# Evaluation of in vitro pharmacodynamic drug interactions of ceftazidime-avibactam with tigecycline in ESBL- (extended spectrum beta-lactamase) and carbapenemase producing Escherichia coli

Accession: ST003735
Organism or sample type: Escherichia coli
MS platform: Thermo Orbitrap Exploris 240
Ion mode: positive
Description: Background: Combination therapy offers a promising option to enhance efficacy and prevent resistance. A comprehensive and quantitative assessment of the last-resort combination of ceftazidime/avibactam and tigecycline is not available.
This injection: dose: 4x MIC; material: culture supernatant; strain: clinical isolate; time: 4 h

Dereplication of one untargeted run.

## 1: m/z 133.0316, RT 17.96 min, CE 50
LARGE (>33%)	44.979 [CHS+ (loss of C4H8O2)] / 61.011 [C2H5S+ (loss of C3H4O2)] / 87.026 [C4H7S+ (loss of CH2O2)] / 87.100
MEDIUM (8-33%)	53.039 [C4H5+ (loss of CH4O2S)] / 57.033 [C3H5O+ (loss of C2H4OS)] / 85.028 [C4H5O2+ (loss of CH4S)] / 86.097 / 133.032 [precursor]
SMALL (<8%)	43.943 / 77.006 [C2H5OS+ (loss of C3H4O)]
ID: Formula only (level 4): ion C5H9O2S+; adduct uncertain.

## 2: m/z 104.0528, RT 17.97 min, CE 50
LARGE (>33%)	56.049 [C3H6N+ (loss of CH4S)] / 61.011 [C2H5S+ (loss of C2H5N)]
MEDIUM (8-33%)	58.065 [C3H8N+ (loss of CH2S)]
SMALL (<8%)	45.033 / 57.033 / 74.060
ID: The ion is C4H10NS+. Possibly formed in the source.

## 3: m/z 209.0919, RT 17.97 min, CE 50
LARGE (>33%)	70.065 [C4H8N+] / 84.045 [C4H6NO+]
MEDIUM (8-33%)	71.024 [C2H3N2O+]
ID: The ion is C10H13N2O3+. Likely class: Carboxylic acids and derivatives.

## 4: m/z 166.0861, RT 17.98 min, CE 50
LARGE (>33%)	120.081 [C8H10N+ (loss of CH2O2)]
MEDIUM (8-33%)	103.054 [C8H7+ (loss of CH5NO2)]
SMALL (<8%)	79.054 [C6H7+ (loss of C3H5NO2)] / 93.070 [C7H9+ (loss of C2H3NO2)] / 107.049 [C7H7O+ (loss of C2H5NO)] / 131.049 [C9H7O+ (loss of H2O + NH3)] / 166.086 [precursor]
ID: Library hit: Phenylalanine; C9H11NO2; [M+H]+; NC(Cc1ccccc1)C(=O)O. Class: Organic acids and derivatives / Carboxylic acids and derivatives.

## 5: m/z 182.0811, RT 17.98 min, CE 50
LARGE (>33%)	91.054 [C7H7+ benzyl/tropylium] / 95.049 [C6H7O+ from *c1ccc(O)cc1] / 119.049 [C8H7O+ (loss of CH5NO2)] / 123.045 [C7H7O2+ (loss of C2H5NO)] / 136.076 [C8H10NO+ tyrosine immonium]
MEDIUM (8-33%)	89.032
ID: Tyrosine, C9H11NO3, [M+H]+, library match (level 2). SMILES O=C(O)C(N)Cc1ccc(O)cc1. Belongs to Carboxylic acids and derivatives.

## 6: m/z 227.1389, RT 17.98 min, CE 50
LARGE (>33%)	68.049 [C4H6N+] / 70.065 [C4H8N+] / 82.065 [C5H8N+] / 153.138 [C9H17N2+ (loss of C2H2O3)]
ID: Ion C11H19N2O3+, likely [M+H]+ of C11H18N2O3; structure open. Likely class: Carboxylic acids and derivatives.

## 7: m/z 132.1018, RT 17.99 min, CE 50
LARGE (>33%)	86.096 [C5H12N+ (loss of CH2O2)]
MEDIUM (8-33%)	44.049 [C2H6N+ (loss of C4H8O2)] / 57.033
SMALL (<8%)	41.039 [C3H5+ (loss of C3H9NO2)] / 43.054 [C3H7+ (loss of C3H7NO2)] / 46.029 / 56.049 / 58.029 / 58.065 / 68.049 / 69.034 / 69.070 [C5H9+ (loss of CH5NO2)] / 84.045 / 86.060 / 132.101 [precursor]
ID: [M+H]+ of C6H13NO2. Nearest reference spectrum Leucine, CC(C)CC(N)C(=O)O; the fit is partial, so an isomer is as likely. Ambiguous: Norleucine (CCCCC(N)C(=O)O) fits too. Belongs to Organic acids and derivatives > Carboxylic acids and derivatives.

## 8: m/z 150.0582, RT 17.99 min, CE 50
LARGE (>33%)	56.049 [C3H6N+ (loss of C2H6O2S)] / 61.011 [C2H5S+ (loss of C3H7NO2)] / 104.053 [C4H10NS+ (loss of CH2O2)]
MEDIUM (8-33%)	87.026 [C4H7S+ (loss of CH5NO2)] / 102.055 [C4H8NO2+ (loss of CH4S)] / 133.032 [C5H9O2S+ (loss of NH3)]
SMALL (<8%)	51.952 / 74.024 [C2H4NO2+ (loss of C3H8S)] / 83.887
ID: Methionine, C5H11NO2S, [M+H]+, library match (level 2). SMILES CSCCC(N)C(=O)O. (Organic acids and derivatives > Carboxylic acids and derivatives)

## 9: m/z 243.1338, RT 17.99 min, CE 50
LARGE (>33%)	70.065 [C4H8N+] / 84.081 [C5H10N+] / 86.096 [C5H12N+] / 98.060 [C5H8NO+] / 98.096 [C6H12N+]
MEDIUM (8-33%)	84.044 [C4H6NO+] / 150.972
ID: The ion is C11H19N2O4+.

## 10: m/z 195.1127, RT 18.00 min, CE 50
LARGE (>33%)	70.065 [C4H8N+] / 98.060 [C5H8NO+ (loss of C5H7NO)] / 195.113 [precursor]
MEDIUM (8-33%)	133.042
ID: Ion C10H15N2O2+, likely [M+H]+ of C10H14N2O2; structure open.
Candidates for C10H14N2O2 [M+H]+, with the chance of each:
O=C1C2CCCN2C(=O)C2CCCN12: 37%
none of these: 63%

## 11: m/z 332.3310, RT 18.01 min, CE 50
LARGE (>33%)	58.065 [C3H8N+] / 91.054 [C7H7+] / 332.332 [precursor]
MEDIUM (8-33%)	240.269 [C16H34N+ (loss of C7H8)]
ID: Benzyl-dimethyl-tetradecylammonium, CCCCCCCCCCCCCC[N+](C)(C)Cc1ccccc1 or a close isomer (C23H42N, [M]+). Likely class: Benzene and substituted derivatives.
Candidates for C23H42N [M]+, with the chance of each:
Benzyl-dimethyl-tetradecylammonium, CCCCCCCCCCCCCC[N+](C)(C)Cc1ccccc1: 97%
none of these: 3%

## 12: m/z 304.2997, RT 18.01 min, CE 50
LARGE (>33%)	58.065 [C3H8N+] / 91.054 [C7H7+] / 304.300 [precursor]
MEDIUM (8-33%)	212.238 [C14H30N+ (loss of C7H8)]
SMALL (<8%)	69.913 / 97.000 / 214.123 / 261.829
ID: The ion is C21H38N+. Likely class: Benzene and substituted derivatives.

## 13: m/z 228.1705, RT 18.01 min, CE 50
LARGE (>33%)	70.065 [C4H8N+] / 72.081 [C4H10N+] / 84.081 [C5H10N+] / 127.087 [C6H11N2O+] / 183.150 / 211.144 [C11H19N2O2+ (loss of NH3)]
MEDIUM (8-33%)	104.101 / 138.128 [C9H16N+ (loss of C2H6N2O2)] / 194.231
ID: The ion is C11H22N3O2+.

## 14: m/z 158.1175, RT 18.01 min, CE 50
LARGE (>33%)	56.050 [C3H6N+] / 112.112 [C7H14N+ (loss of CH2O2)]
MEDIUM (8-33%)	59.949 / 69.070 [C5H9+ (loss of C3H7NO2)] / 84.045 [C4H6NO+ (loss of C4H10O)] / 158.118 [precursor]
ID: Ion C8H16NO2+, likely [M+H]+ of C8H15NO2; structure open. Likely class: Carboxylic acids and derivatives.
Candidates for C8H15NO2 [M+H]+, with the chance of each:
azocane-2-carboxylic acid, O=C(O)C1CCCCCCN1: 37%
none of these: 63%

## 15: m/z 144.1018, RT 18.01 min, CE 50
LARGE (>33%)	70.065 [C4H8N+ (loss of C3H6O2)] / 98.060 [C5H8NO+ (loss of C2H6O)] / 98.096 [C6H12N+ (loss of CH2O2)]
MEDIUM (8-33%)	53.997 [C2NO+ (loss of C5H14O)] / 55.054 [C4H7+ (loss of C3H7NO2)] / 144.102 [precursor]
ID: The ion is C7H14NO2+.

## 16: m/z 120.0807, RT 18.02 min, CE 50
LARGE (>33%)	103.054 [C8H7+ (loss of NH3)] / 120.081 [precursor]
MEDIUM (8-33%)	56.049 [C3H6N+ (loss of C5H4)] / 74.060 / 93.070 [C7H9+ (loss of HCN)]
SMALL (<8%)	42.034 / 77.038 / 91.054 [C7H7+ (loss of CH3N)] / 95.049 / 102.055 / 105.045
ID: The ion is C8H10N+. Possibly formed in the source.

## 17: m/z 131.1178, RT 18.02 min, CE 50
LARGE (>33%)	69.070 [C5H9+ (loss of CH6N2O)] / 86.096 [C5H12N+ (loss of CH3NO)] / 114.091 [C6H12NO+ (loss of NH3)]
MEDIUM (8-33%)	41.038 [C3H5+ (loss of C3H10N2O)] / 46.029 [CH4NO+ (loss of C5H11N)] / 58.029 [C2H4NO+ (loss of C4H11N)] / 61.046 / 72.081 [C4H10N+ (loss of C2H5NO)] / 85.084 / 99.958 / 103.054 / 131.118 [precursor]
SMALL (<8%)	60.056
ID: Ion C6H15N2O+, likely [M+H]+ of C6H14N2O; structure open. Likely class: Carboxylic acids and derivatives.
Candidates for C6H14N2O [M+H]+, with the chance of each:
N-(5-aminopentyl)formamide, NCCCCCNC=O: 45%
none of these: 55%

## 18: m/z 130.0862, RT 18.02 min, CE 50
LARGE (>33%)	84.044 [C4H6NO+ (loss of C2H6O)] / 84.081 [C5H10N+ (loss of CH2O2)]
MEDIUM (8-33%)	130.086 [precursor]
SMALL (<8%)	56.050 [C3H6N+ (loss of C3H6O2)] / 57.070 / 80.078
ID: The ion is C6H12NO2+. Likely class: Carboxylic acids and derivatives.

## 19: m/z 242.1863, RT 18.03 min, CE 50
LARGE (>33%)	84.081 [C5H10N+] / 86.097 [C5H12N+] / 141.103 [C7H13N2O+] / 197.165 [C11H21N2O+ (loss of CH3NO)] / 225.159 [C12H21N2O2+ (loss of NH3)]
MEDIUM (8-33%)	70.065 [C4H8N+]
ID: Ion C12H24N3O2+, likely [M+H]+ of C12H23N3O2; structure open.
Candidates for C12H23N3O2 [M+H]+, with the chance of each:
3-(4-aminobutyl)-6-(2-methylpropyl)piperazine-2,5-dione, CC(C)CC1NC(=O)C(CCCCN)NC1=O: 29%
3-(4-aminobutyl)-6-[(2S)-butan-2-yl]piperazine-2,5-dione, CCC(C)C1NC(=O)C(CCCCN)NC1=O (in silico): 10%
none of these: 61%

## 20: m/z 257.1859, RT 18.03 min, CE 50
LARGE (>33%)	98.060 [C5H8NO+] / 98.097 [C6H12N+]
MEDIUM (8-33%)	70.065 [C4H8N+] / 84.081 [C5H10N+] / 114.105
SMALL (<8%)	166.915
ID: The ion is C13H25N2O3+.

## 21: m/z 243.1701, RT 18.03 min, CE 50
LARGE (>33%)	84.081 [C5H10N+] / 86.096 [C5H12N+] / 98.096 [C6H12N+]
MEDIUM (8-33%)	70.065 [C4H8N+] / 84.044 [C4H6NO+] / 98.060 [C5H8NO+] / 122.949 / 197.130
ID: The ion is C12H23N2O3+.

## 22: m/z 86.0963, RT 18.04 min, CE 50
LARGE (>33%)	86.096 [precursor]
MEDIUM (8-33%)	44.049 [C2H6N+ (loss of C3H6)] / 69.070 [C5H9+ (loss of NH3)]
SMALL (<8%)	41.038 [C3H5+ (loss of C2H7N)] / 42.034 / 43.054 [C3H7+ (loss of C2H5N)] / 57.057 / 58.065
ID: The ion is C5H12N+.
